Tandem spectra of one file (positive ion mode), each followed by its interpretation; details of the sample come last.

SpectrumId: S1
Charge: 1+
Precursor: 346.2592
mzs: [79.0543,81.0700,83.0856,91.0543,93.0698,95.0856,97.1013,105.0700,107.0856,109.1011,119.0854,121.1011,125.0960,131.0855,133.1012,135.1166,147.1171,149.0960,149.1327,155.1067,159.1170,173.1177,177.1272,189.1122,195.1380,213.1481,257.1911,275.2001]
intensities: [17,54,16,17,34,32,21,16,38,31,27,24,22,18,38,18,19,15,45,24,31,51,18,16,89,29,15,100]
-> Likely formula C18H32O5 ([M+NH4]+, ion C18H36NO5+). Class: Fatty Acyls. It comes off at 3.6 min.
Fragment ions: 79.0543 C6H7+; 81.0700 C6H9+; 83.0856 C6H11+; 91.0543 C7H7+; 93.0698 C7H9+; 95.0856 C7H11+; 97.1013 C7H13+; 105.0700 C8H9+; 107.0856 C8H11+; 109.1011 C8H13+; 119.0854 C9H11+; 121.1011 C9H13+; 125.0960 C8H13O+; 131.0855 C10H11+; 133.1012 C10H13+; 135.1166 C10H15+; 147.1171 C11H15+; 149.0960 C10H13O+; 149.1327 C11H17+; 155.1067 C9H15O2+; 159.1170 C12H15+; 173.1177 C9H17O3+; 177.1272 C12H17O+; 189.1122 C9H17O4+; 213.1481 C12H21O3+; 257.1911 C18H25O+ (H11NO4 lost); 275.2001 C18H27O2+ (H9NO3 lost)

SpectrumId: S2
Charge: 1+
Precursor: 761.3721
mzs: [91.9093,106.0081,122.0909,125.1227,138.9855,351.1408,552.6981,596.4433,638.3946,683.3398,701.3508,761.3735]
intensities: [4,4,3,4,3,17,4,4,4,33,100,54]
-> Likely formula C38H58O14 ([M+Na]+, ion C38H58NaO14+). Class: Steroids and steroid derivatives. It comes off at 3.6 min.
Chance of each structure for C38H58O14 [M+Na]+: CC(=O)OC(C)(C)C=CC(=O)C(C)(O)C1C(O)CC2(C)C3C(O)C=C4C(CC(OC5OC(CO)C(O)C(O)C5O)C(O)C4(C)C)C3(C)C(=O)CC12C (in silico) 10%; other 90%
Fragment ions: 351.1408 C16H24NaO7+; 701.3508 C36H54NaO12+ (C2H4O2 lost); 761.3735 C38H58NaO14+ precursor

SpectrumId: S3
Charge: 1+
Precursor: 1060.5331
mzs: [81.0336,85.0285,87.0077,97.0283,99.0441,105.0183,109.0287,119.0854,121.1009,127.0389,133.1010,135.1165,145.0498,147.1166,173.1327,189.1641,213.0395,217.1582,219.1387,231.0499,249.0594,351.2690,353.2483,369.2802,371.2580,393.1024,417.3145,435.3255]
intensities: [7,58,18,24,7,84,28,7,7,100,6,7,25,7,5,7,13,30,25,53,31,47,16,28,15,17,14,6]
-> Likely formula C51H78O22 ([M+NH4]+, ion C51H82NO22+). It comes off at 3.6 min.
Fragment ions: 81.0336 C5H5O+; 85.0285 C4H5O2+; 87.0077 C3H3O3+; 97.0283 C5H5O2+; 99.0441 C5H7O2+; 105.0183 C3H5O4+; 109.0287 C6H5O2+; 119.0854 C9H11+; 121.1009 C9H13+; 127.0389 C6H7O3+; 133.1010 C10H13+; 135.1165 C10H15+; 145.0498 C6H9O4+; 147.1166 C11H15+; 173.1327 C13H17+; 189.1641 C14H21+; 213.0395 C9H9O6+; 217.1582 C15H21O+; 219.1387 C14H19O2+; 231.0499 C9H11O7+; 249.0594 C9H13O8+; 351.2690 C25H35O+; 353.2483 C24H33O2+; 369.2802 C25H37O2+; 371.2580 C24H35O3+; 393.1024 C15H21O12+; 417.3145 C30H41O+; 435.3255 C30H43O2+

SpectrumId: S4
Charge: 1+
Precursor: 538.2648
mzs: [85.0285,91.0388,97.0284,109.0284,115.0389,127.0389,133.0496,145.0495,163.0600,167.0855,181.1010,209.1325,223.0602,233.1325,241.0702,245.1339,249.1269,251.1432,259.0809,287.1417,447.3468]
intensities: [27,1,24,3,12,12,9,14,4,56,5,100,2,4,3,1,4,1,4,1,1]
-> Likely formula C27H36O10 ([M+NH4]+, ion C27H40NO10+). It comes off at 3.6 min.
Fragment ions: 85.0285 C4H5O2+; 97.0284 C5H5O2+; 115.0389 C5H7O3+; 127.0389 C6H7O3+; 133.0496 C5H9O4+; 145.0495 C6H9O4+; 167.0855 C13H11+; 181.1010 C14H13+; 209.1325 C16H17+; 233.1325 C18H17+; 259.0809 C11H15O7+

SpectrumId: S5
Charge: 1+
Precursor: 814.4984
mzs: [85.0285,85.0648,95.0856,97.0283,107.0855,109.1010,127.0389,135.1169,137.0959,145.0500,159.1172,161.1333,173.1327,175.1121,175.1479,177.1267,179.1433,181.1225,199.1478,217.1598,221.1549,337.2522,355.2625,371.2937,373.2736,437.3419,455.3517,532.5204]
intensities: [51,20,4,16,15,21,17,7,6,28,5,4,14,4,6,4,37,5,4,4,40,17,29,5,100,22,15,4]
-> Likely formula C42H68O14 ([M+NH4]+, ion C42H72NO14+). Class: Steroids and steroid derivatives. It comes off at 3.6 min.
Chance of each structure for C42H68O14 [M+NH4]+: CC(C)(O)C=CCC(C)(O)C1CCC2(C)C3CC=C4C(CCC(OC5OC(CO)C(O)C(O)C5OC5OC(CO)C(O)C(O)C5O)C4(C)C)C3(C)C(=O)CC12C (in silico) 9%; CC(C)(O)C=CCC(C)(O)C1CCC2(C)C3CC=C4C(CCC(OC5OC(COC6OC(CO)C(O)C(O)C6O)C(O)C(O)C5O)C4(C)C)C3(C)C(=O)CC12C (in silico) 4%; other 87%
Fragment ions: 85.0285 C4H5O2+; 85.0648 C5H9O+; 95.0856 C7H11+; 97.0283 C5H5O2+; 107.0855 C8H11+; 109.1010 C8H13+; 127.0389 C6H7O3+; 135.1169 C10H15+; 137.0959 C9H13O+; 145.0500 C6H9O4+; 159.1172 C12H15+; 161.1333 C12H17+; 173.1327 C13H17+; 175.1121 C12H15O+; 175.1479 C13H19+; 177.1267 C12H17O+; 179.1433 C12H19O+; 181.1225 C11H17O2+; 199.1478 C15H19+; 217.1598 C15H21O+; 337.2522 C24H33O+; 355.2625 C24H35O2+; 371.2937 C25H39O2+; 373.2736 C24H37O3+; 437.3419 C30H45O2+; 455.3517 C30H47O3+

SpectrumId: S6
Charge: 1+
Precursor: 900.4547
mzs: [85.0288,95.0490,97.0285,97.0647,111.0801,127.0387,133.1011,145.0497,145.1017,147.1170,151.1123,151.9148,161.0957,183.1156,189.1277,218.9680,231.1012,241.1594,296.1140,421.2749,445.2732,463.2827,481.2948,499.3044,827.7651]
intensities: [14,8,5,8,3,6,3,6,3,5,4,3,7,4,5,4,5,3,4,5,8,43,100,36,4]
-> Likely formula C44H66O18 ([M+NH4]+, ion C44H70NO18+). Class: Steroids and steroid derivatives. It comes off at 3.7 min.
Chance of each structure for C44H66O18 [M+NH4]+: CC(=O)OC(C)(C)C=CC(=O)C(C)(O)C1C(O)CC2(C)C3CC=C4C(CC(OC5OC(CO)C(O)C(O)C5OC5OC(CO)C(O)C(O)C5O)C(=O)C4(C)C)C3(C)C(=O)CC12C (in silico) 6%; CC(=O)OC(C)(C)C=CC(=O)C(C)(O)C1C(O)CC2(C)C3CC=C4C(CC(OC5OC(CO)C(OC6OC(CO)C(O)C(O)C6O)C(O)C5O)C(=O)C4(C)C)C3(C)C(=O)CC12C (in silico) 4%; other 90%
Fragment ions: 85.0288 C4H5O2+; 95.0490 C6H7O+; 97.0285 C5H5O2+; 97.0647 C6H9O+; 127.0387 C6H7O3+; 145.0497 C6H9O4+; 147.1170 C11H15+; 151.1123 C10H15O+; 161.0957 C11H13O+; 189.1277 C13H17O+; 231.1012 C14H15O3+; 421.2749 C28H37O3+; 445.2732 C30H37O3+; 463.2827 C30H39O4+; 481.2948 C30H41O5+; 499.3044 C30H43O6+

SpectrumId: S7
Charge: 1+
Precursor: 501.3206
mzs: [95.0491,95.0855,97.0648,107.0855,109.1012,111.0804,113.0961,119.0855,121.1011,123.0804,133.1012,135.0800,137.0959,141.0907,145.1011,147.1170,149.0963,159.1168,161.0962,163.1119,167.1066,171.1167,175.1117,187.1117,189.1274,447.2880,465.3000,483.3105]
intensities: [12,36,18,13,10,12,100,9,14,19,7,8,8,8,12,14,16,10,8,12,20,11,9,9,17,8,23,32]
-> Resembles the [M+H-H2O]+ spectrum of Cucurbitacin D (CC(C)(O)C=CC(=O)C(C)(O)C1C(O)CC2(C)C3CC=C4C(CC(O)C(=O)C4(C)C)C3(C)C(=O)CC12C, m/z 499.3054); the precursor differs by +H2. That gives C30H45O6+. The formula is firmer than the structure. It comes off at 3.8 min.
Fragment ions: 95.0491 C6H7O+; 95.0855 C7H11+; 97.0648 C6H9O+; 107.0855 C8H11+; 109.1012 C8H13+; 111.0804 C7H11O+; 113.0961 C7H13O+; 119.0855 C9H11+; 121.1011 C9H13+; 123.0804 C8H11O+; 133.1012 C10H13+; 135.0800 C9H11O+; 137.0959 C9H13O+; 141.0907 C8H13O2+; 145.1011 C11H13+; 147.1170 C11H15+; 149.0963 C10H13O+; 159.1168 C12H15+; 161.0962 C11H13O+; 163.1119 C11H15O+; 167.1066 C10H15O2+; 171.1167 C13H15+; 175.1117 C12H15O+; 187.1117 C13H15O+; 189.1274 C13H17O+; 465.3000 C30H41O4+ (2 H2O lost); 483.3105 C30H43O5+ (H2O lost)

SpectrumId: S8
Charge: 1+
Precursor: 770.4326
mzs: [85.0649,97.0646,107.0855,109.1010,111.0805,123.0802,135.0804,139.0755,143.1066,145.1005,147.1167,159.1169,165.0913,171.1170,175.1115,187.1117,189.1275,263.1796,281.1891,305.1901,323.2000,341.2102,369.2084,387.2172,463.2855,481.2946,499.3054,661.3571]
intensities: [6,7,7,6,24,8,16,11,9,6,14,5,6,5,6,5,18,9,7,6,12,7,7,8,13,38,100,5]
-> Likely formula C39H60O14 ([M+NH4]+, ion C39H64NO14+). Class: Steroids and steroid derivatives. It comes off at 3.8 min.
Fragment ions: 85.0649 C5H9O+; 97.0646 C6H9O+; 107.0855 C8H11+; 109.1010 C8H13+; 111.0805 C7H11O+; 123.0802 C8H11O+; 135.0804 C9H11O+; 139.0755 C8H11O2+; 143.1066 C8H15O2+; 145.1005 C11H13+; 147.1167 C11H15+; 159.1169 C12H15+; 165.0913 C10H13O2+; 171.1170 C13H15+; 175.1115 C12H15O+; 187.1117 C13H15O+; 189.1275 C13H17O+; 263.1796 C20H23+; 281.1891 C20H25O+; 305.1901 C22H25O+; 323.2000 C22H27O2+; 341.2102 C22H29O3+; 387.2172 C23H31O5+; 499.3054 C30H43O6+; 661.3571 C36H53O11+

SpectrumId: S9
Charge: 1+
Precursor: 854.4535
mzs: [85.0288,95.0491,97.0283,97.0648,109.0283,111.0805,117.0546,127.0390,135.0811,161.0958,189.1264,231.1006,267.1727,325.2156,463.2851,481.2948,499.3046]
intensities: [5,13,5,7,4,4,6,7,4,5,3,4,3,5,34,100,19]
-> Likely formula C43H64O16 ([M+NH4]+, ion C43H68NO16+). Class: Steroids and steroid derivatives. It comes off at 3.8 min.
Fragment ions: 85.0288 C4H5O2+; 95.0491 C6H7O+; 97.0283 C5H5O2+; 97.0648 C6H9O+; 111.0805 C7H11O+; 117.0546 C5H9O3+; 127.0390 C6H7O3+; 161.0958 C11H13O+; 325.2156 C22H29O2+; 463.2851 C30H39O4+; 481.2948 C30H41O5+; 499.3046 C30H43O6+

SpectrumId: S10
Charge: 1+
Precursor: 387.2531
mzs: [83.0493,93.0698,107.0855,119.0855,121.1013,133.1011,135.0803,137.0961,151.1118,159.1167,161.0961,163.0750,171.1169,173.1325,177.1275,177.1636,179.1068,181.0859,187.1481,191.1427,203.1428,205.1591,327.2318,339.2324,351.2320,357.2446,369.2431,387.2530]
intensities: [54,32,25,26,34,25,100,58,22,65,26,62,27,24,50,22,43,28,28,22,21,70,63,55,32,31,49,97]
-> Composition C24H35O4+; not identified further. It comes off at 3.9 min.
Fragment ions: 83.0493 C5H7O+; 93.0698 C7H9+; 107.0855 C8H11+; 119.0855 C9H11+; 121.1013 C9H13+; 133.1011 C10H13+; 135.0803 C9H11O+; 137.0961 C9H13O+; 151.1118 C10H15O+; 159.1167 C12H15+; 161.0961 C11H13O+; 163.0750 C10H11O2+; 171.1169 C13H15+; 173.1325 C13H17+; 177.1275 C12H17O+; 177.1636 C13H21+; 179.1068 C11H15O2+; 181.0859 C10H13O3+; 187.1481 C14H19+; 191.1427 C13H19O+; 203.1428 C14H19O+; 205.1591 C14H21O+; 327.2318 C22H31O2+ (C2H4O2 lost); 339.2324 C23H31O2+ (CH4O2 lost); 351.2320 C24H31O2+ (2 H2O lost); 369.2431 C24H33O3+ (H2O lost); 387.2530 C24H35O4+ precursor

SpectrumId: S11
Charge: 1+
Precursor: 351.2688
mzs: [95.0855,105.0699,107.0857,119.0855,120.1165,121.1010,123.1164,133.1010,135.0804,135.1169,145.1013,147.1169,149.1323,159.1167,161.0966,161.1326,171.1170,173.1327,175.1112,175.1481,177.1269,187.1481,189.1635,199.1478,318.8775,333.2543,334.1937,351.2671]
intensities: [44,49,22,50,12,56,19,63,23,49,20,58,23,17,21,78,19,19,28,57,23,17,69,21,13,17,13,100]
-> Composition C25H35O+; not identified further. It comes off at 3.9 min.
Fragment ions: 95.0855 C7H11+; 105.0699 C8H9+; 107.0857 C8H11+; 119.0855 C9H11+; 121.1010 C9H13+; 123.1164 C9H15+; 133.1010 C10H13+; 135.0804 C9H11O+; 135.1169 C10H15+; 145.1013 C11H13+; 147.1169 C11H15+; 149.1323 C11H17+; 159.1167 C12H15+; 161.0966 C11H13O+; 161.1326 C12H17+; 171.1170 C13H15+; 173.1327 C13H17+; 175.1112 C12H15O+; 175.1481 C13H19+; 177.1269 C12H17O+; 187.1481 C14H19+; 189.1635 C14H21+; 199.1478 C15H19+; 351.2671 C25H35O+ precursor

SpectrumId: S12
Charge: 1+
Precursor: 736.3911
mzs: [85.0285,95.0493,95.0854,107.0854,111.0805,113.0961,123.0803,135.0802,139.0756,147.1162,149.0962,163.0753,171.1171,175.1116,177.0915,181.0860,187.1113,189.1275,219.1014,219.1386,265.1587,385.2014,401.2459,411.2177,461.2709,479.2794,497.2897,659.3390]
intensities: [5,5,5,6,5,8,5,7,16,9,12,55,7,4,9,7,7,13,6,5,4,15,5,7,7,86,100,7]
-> Likely formula C38H54O13 ([M+NH4]+, ion C38H58NO13+). Class: Steroids and steroid derivatives. It comes off at 3.9 min.
Fragment ions: 85.0285 C4H5O2+; 95.0493 C6H7O+; 95.0854 C7H11+; 107.0854 C8H11+; 111.0805 C7H11O+; 113.0961 C7H13O+; 123.0803 C8H11O+; 135.0802 C9H11O+; 139.0756 C8H11O2+; 147.1162 C11H15+; 149.0962 C10H13O+; 163.0753 C10H11O2+; 171.1171 C13H15+; 175.1116 C12H15O+; 177.0915 C11H13O2+; 181.0860 C10H13O3+; 187.1113 C13H15O+; 189.1275 C13H17O+; 219.1014 C13H15O3+; 219.1386 C14H19O2+; 265.1587 C19H21O+; 385.2014 C23H29O5+; 401.2459 C28H33O2+; 411.2177 C25H31O5+; 479.2794 C30H39O5+; 497.2897 C30H41O6+

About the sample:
Sample origin: Cucumis melo and Bacillus subtilis
Instrument: Q Exactive
Preparation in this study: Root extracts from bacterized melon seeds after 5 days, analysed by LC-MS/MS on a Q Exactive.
Material: seed root
Strain: FZB42
Time: 5 days
Setting: root position: inicio
Project: Bacterized roots 3
